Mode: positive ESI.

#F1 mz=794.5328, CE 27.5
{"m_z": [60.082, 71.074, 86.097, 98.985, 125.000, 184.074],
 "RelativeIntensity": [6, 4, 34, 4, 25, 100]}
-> Unknown.

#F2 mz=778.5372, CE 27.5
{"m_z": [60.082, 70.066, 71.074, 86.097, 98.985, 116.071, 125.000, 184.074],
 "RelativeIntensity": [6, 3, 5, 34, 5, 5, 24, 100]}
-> Fragments are those of a phosphatidylcholine. Mass fits PC 36:6, C44H76NO8P, as [M+H]+.
Assigned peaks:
m/z 60.082 C3H10N+
m/z 86.097 C5H12N+
m/z 98.985 H4O4P+
m/z 116.071 C5H10NO2+
m/z 125.000 C2H6O4P+
m/z 184.074 C5H15NO4P+

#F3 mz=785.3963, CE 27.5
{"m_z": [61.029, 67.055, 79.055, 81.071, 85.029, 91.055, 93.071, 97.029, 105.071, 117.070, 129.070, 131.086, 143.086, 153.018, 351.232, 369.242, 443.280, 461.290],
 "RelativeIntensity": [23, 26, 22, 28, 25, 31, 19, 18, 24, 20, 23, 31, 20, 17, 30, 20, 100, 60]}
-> Ion formula C39H61O16+; adduct and structure open.
Assigned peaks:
m/z 61.029 C2H5O2+
m/z 67.055 C5H7+
m/z 79.055 C6H7+
m/z 81.071 C6H9+
m/z 85.029 C4H5O2+
m/z 91.055 C7H7+
m/z 93.071 C7H9+
m/z 97.029 C5H5O2+
m/z 105.071 C8H9+
m/z 117.070 C9H9+
m/z 129.070 C10H9+
m/z 131.086 C10H11+
m/z 143.086 C11H11+
m/z 153.018 C7H5O4+
m/z 351.232 C24H31O2+
m/z 369.242 C24H33O3+
m/z 443.280 C27H39O5+
m/z 461.290 C27H41O6+

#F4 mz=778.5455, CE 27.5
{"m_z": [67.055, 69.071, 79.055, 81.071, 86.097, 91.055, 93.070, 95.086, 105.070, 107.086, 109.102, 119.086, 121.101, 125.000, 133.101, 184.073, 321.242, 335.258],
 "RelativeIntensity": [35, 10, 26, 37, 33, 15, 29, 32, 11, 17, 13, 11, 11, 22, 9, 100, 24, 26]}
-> Precursor ion composition C44H76NO10+; no structure assigned.
Assigned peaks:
m/z 67.055 C5H7+
m/z 69.071 C5H9+
m/z 79.055 C6H7+
m/z 81.071 C6H9+
m/z 86.097 C5H12N+
m/z 91.055 C7H7+
m/z 93.070 C7H9+
m/z 95.086 C7H11+
m/z 105.070 C8H9+
m/z 107.086 C8H11+
m/z 109.102 C8H13+
m/z 119.086 C9H11+
m/z 121.101 C9H13+
m/z 133.101 C10H13+
m/z 184.073 C9H12O4+•
m/z 321.242 C20H33O3+
m/z 335.258 C21H35O3+

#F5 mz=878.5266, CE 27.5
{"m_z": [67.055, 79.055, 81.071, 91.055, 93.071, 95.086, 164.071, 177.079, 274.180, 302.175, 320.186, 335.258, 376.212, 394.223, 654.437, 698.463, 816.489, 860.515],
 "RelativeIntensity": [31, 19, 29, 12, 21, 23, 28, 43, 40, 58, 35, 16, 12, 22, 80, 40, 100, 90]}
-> Likely formula C47H75NO14 ([M+H]+, ion C47H76NO14+).
Assigned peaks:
m/z 67.055 C5H7+
m/z 79.055 C6H7+
m/z 81.071 C6H9+
m/z 91.055 C7H7+
m/z 93.071 C7H9+
m/z 95.086 C7H11+
m/z 164.071 C9H10NO2+
m/z 177.079 C10H11NO2+•
m/z 274.180 C17H24NO2+
m/z 302.175 C18H24NO3+
m/z 320.186 C18H26NO4+
m/z 335.258 C21H35O3+
m/z 376.212 C21H30NO5+
m/z 394.223 C21H32NO6+
m/z 654.437 C39H60NO7+
m/z 698.463 C41H64NO8+
m/z 816.489 C45H70NO12+
m/z 860.515 C47H74NO13+

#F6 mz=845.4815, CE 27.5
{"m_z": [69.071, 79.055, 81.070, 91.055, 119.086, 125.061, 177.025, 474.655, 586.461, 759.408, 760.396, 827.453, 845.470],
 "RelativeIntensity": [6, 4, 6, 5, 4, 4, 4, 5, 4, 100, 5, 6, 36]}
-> No annotation.

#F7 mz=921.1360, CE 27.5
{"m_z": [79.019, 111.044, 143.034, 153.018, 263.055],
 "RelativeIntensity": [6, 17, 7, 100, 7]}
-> Ion formula C42H33O24+; adduct and structure open. Class: Flavonoids.
Assigned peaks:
m/z 79.019 C5H3O+
m/z 111.044 C6H7O2+
m/z 143.034 C6H7O4+
m/z 153.018 C7H5O4+
m/z 263.055 C13H11O6+

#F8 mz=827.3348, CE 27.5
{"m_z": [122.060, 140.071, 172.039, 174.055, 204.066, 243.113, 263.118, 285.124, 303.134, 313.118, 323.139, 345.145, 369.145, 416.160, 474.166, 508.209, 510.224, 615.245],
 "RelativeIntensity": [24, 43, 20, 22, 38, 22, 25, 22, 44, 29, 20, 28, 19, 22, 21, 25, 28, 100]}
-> Likely formula C40H50N4O15 ([M+H]+, ion C40H51N4O15+).
Assigned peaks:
m/z 122.060 C7H8NO+
m/z 140.071 C7H10NO2+
m/z 172.039 C10H6NO2+
m/z 174.055 C10H8NO2+
m/z 204.066 C11H10NO3+
m/z 243.113 C14H15N2O2+
m/z 263.118 C17H15N2O+
m/z 285.124 C16H17N2O3+
m/z 303.134 C16H19N2O4+
m/z 313.118 C17H17N2O4+
m/z 323.139 C19H19N2O3+
m/z 345.145 C18H21N2O5+
m/z 369.145 C20H21N2O5+
m/z 416.160 C24H22N3O4+
m/z 474.166 C26H24N3O6+
m/z 508.209 C27H30N3O7+
m/z 510.224 C27H32N3O7+

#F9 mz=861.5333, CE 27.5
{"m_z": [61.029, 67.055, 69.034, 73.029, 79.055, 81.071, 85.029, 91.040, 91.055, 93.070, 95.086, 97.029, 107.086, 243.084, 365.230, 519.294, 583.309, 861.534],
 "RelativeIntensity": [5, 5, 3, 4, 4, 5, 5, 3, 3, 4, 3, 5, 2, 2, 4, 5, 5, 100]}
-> Likely formula C46H78O13 ([M+Na]+, ion C46H78NaO13+).
Assigned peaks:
m/z 61.029 C2H5O2+
m/z 67.055 C5H7+
m/z 69.034 C4H5O+
m/z 73.029 C3H5O2+
m/z 79.055 C6H7+
m/z 81.071 C6H9+
m/z 85.029 C4H5O2+
m/z 91.040 C3H7O3+
m/z 91.055 C7H7+
m/z 93.070 C7H9+
m/z 95.086 C7H11+
m/z 97.029 C5H5O2+
m/z 107.086 C8H11+
m/z 243.084 C9H16NaO6+
m/z 365.230 C19H34NaO5+
m/z 519.294 C27H44NaO8+
m/z 583.309 C28H48NaO11+
m/z 861.534 precursor

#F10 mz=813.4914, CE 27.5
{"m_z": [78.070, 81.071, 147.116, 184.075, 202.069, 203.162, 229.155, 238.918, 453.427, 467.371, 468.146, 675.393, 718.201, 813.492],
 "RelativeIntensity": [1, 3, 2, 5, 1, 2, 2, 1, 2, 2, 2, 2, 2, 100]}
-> No annotation.

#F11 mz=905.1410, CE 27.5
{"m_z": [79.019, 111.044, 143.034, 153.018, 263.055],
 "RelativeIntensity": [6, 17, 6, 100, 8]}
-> Ion formula C42H33O23+; adduct and structure open.
Assigned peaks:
m/z 79.019 C5H3O+
m/z 111.044 C6H7O2+
m/z 143.034 C6H7O4+
m/z 153.018 C7H5O4+
m/z 263.055 C13H11O6+

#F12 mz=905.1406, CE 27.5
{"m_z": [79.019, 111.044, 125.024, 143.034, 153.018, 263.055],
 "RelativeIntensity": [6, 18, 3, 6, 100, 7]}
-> Ion formula C42H33O23+; adduct and structure open.
Assigned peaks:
m/z 79.019 C5H3O+
m/z 111.044 C6H7O2+
m/z 143.034 C6H7O4+
m/z 153.018 C7H5O4+
m/z 263.055 C13H11O6+

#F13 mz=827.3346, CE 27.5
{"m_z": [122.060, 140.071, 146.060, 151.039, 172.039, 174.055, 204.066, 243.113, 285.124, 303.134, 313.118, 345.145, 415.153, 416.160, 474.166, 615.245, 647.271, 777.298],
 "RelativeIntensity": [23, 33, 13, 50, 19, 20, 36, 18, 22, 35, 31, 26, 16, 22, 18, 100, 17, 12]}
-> Likely formula C40H50N4O15 ([M+H]+, ion C40H51N4O15+).
Assigned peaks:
m/z 122.060 C7H8NO+
m/z 140.071 C7H10NO2+
m/z 146.060 C9H8NO+
m/z 151.039 C8H7O3+
m/z 172.039 C10H6NO2+
m/z 174.055 C10H8NO2+
m/z 204.066 C11H10NO3+
m/z 243.113 C14H15N2O2+
m/z 285.124 C16H17N2O3+
m/z 303.134 C16H19N2O4+
m/z 313.118 C17H17N2O4+
m/z 345.145 C18H21N2O5+
m/z 416.160 C24H22N3O4+
m/z 474.166 C26H24N3O6+
m/z 777.298 C39H45N4O13+

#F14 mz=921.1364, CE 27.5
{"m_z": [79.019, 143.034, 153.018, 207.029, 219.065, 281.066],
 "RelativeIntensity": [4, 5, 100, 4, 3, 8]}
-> Ion formula C42H33O24+; adduct and structure open.
Assigned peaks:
m/z 143.034 C6H7O4+
m/z 153.018 C7H5O4+
m/z 207.029 C10H7O5+
m/z 281.066 C13H13O7+

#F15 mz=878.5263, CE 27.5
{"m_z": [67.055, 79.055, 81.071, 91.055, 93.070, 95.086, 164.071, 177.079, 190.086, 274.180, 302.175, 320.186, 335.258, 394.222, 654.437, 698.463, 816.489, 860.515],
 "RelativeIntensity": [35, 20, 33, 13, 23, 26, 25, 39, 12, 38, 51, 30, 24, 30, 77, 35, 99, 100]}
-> Likely formula C47H75NO14 ([M+H]+, ion C47H76NO14+).
Assigned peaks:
m/z 67.055 C5H7+
m/z 79.055 C6H7+
m/z 81.071 C6H9+
m/z 91.055 C7H7+
m/z 93.070 C7H9+
m/z 95.086 C7H11+
m/z 164.071 C9H10NO2+
m/z 177.079 C10H11NO2+•
m/z 190.086 C11H12NO2+
m/z 274.180 C17H24NO2+
m/z 302.175 C18H24NO3+
m/z 320.186 C18H26NO4+
m/z 335.258 C21H35O3+
m/z 394.222 C21H32NO6+
m/z 654.437 C39H60NO7+
m/z 698.463 C41H64NO8+
m/z 816.489 C45H70NO12+
m/z 860.515 C47H74NO13+

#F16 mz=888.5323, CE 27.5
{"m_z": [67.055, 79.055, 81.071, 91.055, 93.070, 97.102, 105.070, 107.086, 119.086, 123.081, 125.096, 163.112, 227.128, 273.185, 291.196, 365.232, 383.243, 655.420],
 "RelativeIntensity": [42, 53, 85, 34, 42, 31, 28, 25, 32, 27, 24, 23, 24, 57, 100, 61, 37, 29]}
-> Likely formula C45H74O16 ([M+NH4]+, ion C45H78NO16+).
Assigned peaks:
m/z 67.055 C5H7+
m/z 79.055 C6H7+
m/z 81.071 C6H9+
m/z 91.055 C7H7+
m/z 93.070 C7H9+
m/z 97.102 C7H13+
m/z 105.070 C8H9+
m/z 107.086 C8H11+
m/z 119.086 C9H11+
m/z 123.081 C8H11O+
m/z 125.096 C8H13O+
m/z 163.112 C11H15O+
m/z 227.128 C12H19O4+
m/z 273.185 C18H25O2+
m/z 291.196 C18H27O3+
m/z 365.232 C21H33O5+
m/z 383.243 C21H35O6+

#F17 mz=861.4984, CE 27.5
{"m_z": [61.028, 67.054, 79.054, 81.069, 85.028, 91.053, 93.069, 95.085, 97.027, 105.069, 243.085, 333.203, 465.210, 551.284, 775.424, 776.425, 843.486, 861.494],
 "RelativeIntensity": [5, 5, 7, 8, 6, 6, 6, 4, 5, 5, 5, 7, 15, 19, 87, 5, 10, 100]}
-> Unassigned.

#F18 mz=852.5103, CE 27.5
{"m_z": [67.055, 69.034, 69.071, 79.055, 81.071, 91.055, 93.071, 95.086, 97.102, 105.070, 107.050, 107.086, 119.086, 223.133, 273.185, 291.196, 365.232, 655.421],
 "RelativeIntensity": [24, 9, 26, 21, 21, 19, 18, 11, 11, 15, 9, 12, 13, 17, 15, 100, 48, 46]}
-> Likely formula C45H70O14 ([M+NH4]+, ion C45H74NO14+).
Assigned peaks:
m/z 67.055 C5H7+
m/z 69.034 C4H5O+
m/z 69.071 C5H9+
m/z 79.055 C6H7+
m/z 81.071 C6H9+
m/z 91.055 C7H7+
m/z 93.071 C7H9+
m/z 95.086 C7H11+
m/z 97.102 C7H13+
m/z 105.070 C8H9+
m/z 107.050 C7H7O+
m/z 107.086 C8H11+
m/z 119.086 C9H11+
m/z 223.133 C13H19O3+
m/z 273.185 C18H25O2+
m/z 291.196 C18H27O3+
m/z 365.232 C21H33O5+
m/z 655.421 C39H59O8+

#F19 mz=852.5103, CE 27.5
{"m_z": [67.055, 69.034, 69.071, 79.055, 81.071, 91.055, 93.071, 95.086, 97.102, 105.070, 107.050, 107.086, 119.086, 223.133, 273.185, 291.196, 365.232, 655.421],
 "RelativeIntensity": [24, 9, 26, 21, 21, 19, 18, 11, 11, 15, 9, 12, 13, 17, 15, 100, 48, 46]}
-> Likely formula C45H70O14 ([M+NH4]+, ion C45H74NO14+).
Assigned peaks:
m/z 67.055 C5H7+
m/z 69.034 C4H5O+
m/z 69.071 C5H9+
m/z 79.055 C6H7+
m/z 81.071 C6H9+
m/z 91.055 C7H7+
m/z 93.071 C7H9+
m/z 95.086 C7H11+
m/z 97.102 C7H13+
m/z 105.070 C8H9+
m/z 107.050 C7H7O+
m/z 107.086 C8H11+
m/z 119.086 C9H11+
m/z 223.133 C13H19O3+
m/z 273.185 C18H25O2+
m/z 291.196 C18H27O3+
m/z 365.232 C21H33O5+
m/z 655.421 C39H59O8+

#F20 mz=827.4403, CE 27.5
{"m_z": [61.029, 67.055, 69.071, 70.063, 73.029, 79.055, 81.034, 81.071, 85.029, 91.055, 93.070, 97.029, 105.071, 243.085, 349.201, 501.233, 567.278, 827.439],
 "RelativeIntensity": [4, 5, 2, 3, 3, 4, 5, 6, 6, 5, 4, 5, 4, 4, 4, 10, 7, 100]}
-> Likely formula C40H68O16 ([M+Na]+, ion C40H68NaO16+).
Assigned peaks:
m/z 61.029 C2H5O2+
m/z 67.055 C5H7+
m/z 69.071 C5H9+
m/z 73.029 C3H5O2+
m/z 79.055 C6H7+
m/z 81.034 C5H5O+
m/z 81.071 C6H9+
m/z 85.029 C4H5O2+
m/z 91.055 C7H7+
m/z 93.070 C7H9+
m/z 97.029 C5H5O2+
m/z 105.071 C8H9+
m/z 243.085 C9H16NaO6+
m/z 349.201 C20H29O5+
m/z 567.278 C27H44NaO11+
m/z 827.439 precursor

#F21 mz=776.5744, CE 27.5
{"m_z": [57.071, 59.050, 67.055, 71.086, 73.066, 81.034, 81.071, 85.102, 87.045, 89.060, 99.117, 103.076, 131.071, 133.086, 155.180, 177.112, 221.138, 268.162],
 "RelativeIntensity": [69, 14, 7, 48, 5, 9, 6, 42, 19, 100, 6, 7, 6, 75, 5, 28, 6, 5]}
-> Likely formula C38H78O14 ([M+NH4]+, ion C38H82NO14+). Class: Organooxygen compounds.
Assigned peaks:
m/z 57.071 C4H9+
m/z 59.050 C3H7O+
m/z 67.055 C5H7+
m/z 71.086 C5H11+
m/z 73.066 C4H9O+
m/z 81.034 C5H5O+
m/z 81.071 C6H9+
m/z 85.102 C6H13+
m/z 87.045 C4H7O2+
m/z 89.060 C4H9O2+
m/z 99.117 C7H15+
m/z 103.076 C5H11O2+
m/z 131.071 C6H11O3+
m/z 133.086 C6H13O3+
m/z 155.180 C11H23+
m/z 177.112 C8H17O4+
m/z 221.138 C10H21O5+
Possible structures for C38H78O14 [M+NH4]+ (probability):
CCCCCCCCCCCCOCCOCCOCCOCCOCCOCCOCCOCCOCCOCCOCCOCCOCCO 0.47
not listed 0.53

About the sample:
Species named by the depositors: Calliandra haematocephala
MS platform: Q Exactive
Study: Reference metabolome of Calliandra haematocephala, several tissues, redundant spectra removed
